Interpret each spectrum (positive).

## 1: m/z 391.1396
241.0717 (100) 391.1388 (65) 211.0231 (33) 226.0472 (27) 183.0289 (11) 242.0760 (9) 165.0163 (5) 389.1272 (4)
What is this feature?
C20H23O8+; most likely C20H22O8 as [M+H]+. No structure assigned. Estimated probability 0.96. Retention 4.5 min.
Ranked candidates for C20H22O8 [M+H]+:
  COc1ccc(C=CC(=O)c2c(O)c(OC)c(OC)c(OC)c2OC)cc1O 13%
  COc1cc(C2CC(=O)c3c(OC)c(OC)c(OC)c(OC)c3O2)ccc1O (in silico) 4%
  COc1ccc(C2CC(=O)c3c(OC)c(OC)c(OC)c(OC)c3O2)cc1O (in silico) 3%
  not listed 80%
Peak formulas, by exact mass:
  183.0289 C8H7O5+
  211.0231 C9H7O6+
  226.0472 C10H10O6+•
  241.0717 C11H13O6+
  391.1388 C20H23O8+ (precursor)

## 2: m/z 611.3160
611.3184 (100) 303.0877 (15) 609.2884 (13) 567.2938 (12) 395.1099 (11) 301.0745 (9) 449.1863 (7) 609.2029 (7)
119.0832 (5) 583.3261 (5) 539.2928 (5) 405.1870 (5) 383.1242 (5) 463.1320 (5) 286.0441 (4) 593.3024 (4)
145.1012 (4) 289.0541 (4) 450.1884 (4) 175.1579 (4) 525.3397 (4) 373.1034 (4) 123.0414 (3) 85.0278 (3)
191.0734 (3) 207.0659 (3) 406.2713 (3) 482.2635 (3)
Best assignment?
C29H44N6NaO7+; most likely C29H44N6O7 as [M+Na]+. No structure assigned. This ion alone may not settle the call. Estimated probability 0.93. Retention 4.5 min.
Peak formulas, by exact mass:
  85.0278 C4H5O2+
  145.1012 C11H13+
  191.0734 C14H9N+•
  286.0441 C11H9N3NaO5+
  373.1034 C18H17N2O7+
  383.1242 C20H19N2O6+
  395.1099 C20H20NaO7+
  449.1863 C18H28N5NaO7+•
  450.1884 C24H29NNaO6+
  539.2928 C26H40N6NaO5+ (C3H4O2 lost)
  611.3184 C29H44N6NaO7+ (precursor)

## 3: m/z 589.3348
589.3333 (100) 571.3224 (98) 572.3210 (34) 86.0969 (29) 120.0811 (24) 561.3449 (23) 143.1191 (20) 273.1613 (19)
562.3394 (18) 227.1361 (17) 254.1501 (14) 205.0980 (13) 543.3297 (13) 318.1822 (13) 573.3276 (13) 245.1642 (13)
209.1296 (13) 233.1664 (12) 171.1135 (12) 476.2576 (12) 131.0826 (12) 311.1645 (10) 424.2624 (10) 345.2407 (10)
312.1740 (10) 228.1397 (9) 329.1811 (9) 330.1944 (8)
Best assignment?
C29H45N6O7+; most likely C29H44N6O7 as [M+H]+. No structure assigned. Estimated probability 0.97. Retention 4.5 min.
Peak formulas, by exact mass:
  86.0969 C5H12N+
  120.0811 C8H10N+
  171.1135 C8H15N2O2+
  205.0980 C11H13N2O2+
  227.1361 C6H19N4O5+
  245.1642 C15H21N2O+
  254.1501 C12H20N3O3+
  311.1645 C20H23O3+
  312.1740 C23H22N+
  318.1822 C17H24N3O3+
  329.1811 C14H25N4O5+
  543.3297 C28H43N6O5+ (CH2O2 lost)
  571.3224 C29H43N6O6+ (H2O lost)
  589.3333 C29H45N6O7+ (precursor)

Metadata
Sample origin: Citrus sinensis
Instrument: maXis 4G
Preparation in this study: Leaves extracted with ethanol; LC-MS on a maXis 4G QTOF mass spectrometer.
Method: maXis 4G LC-MS
Extract: ethanol
Material: leaf
Dataset: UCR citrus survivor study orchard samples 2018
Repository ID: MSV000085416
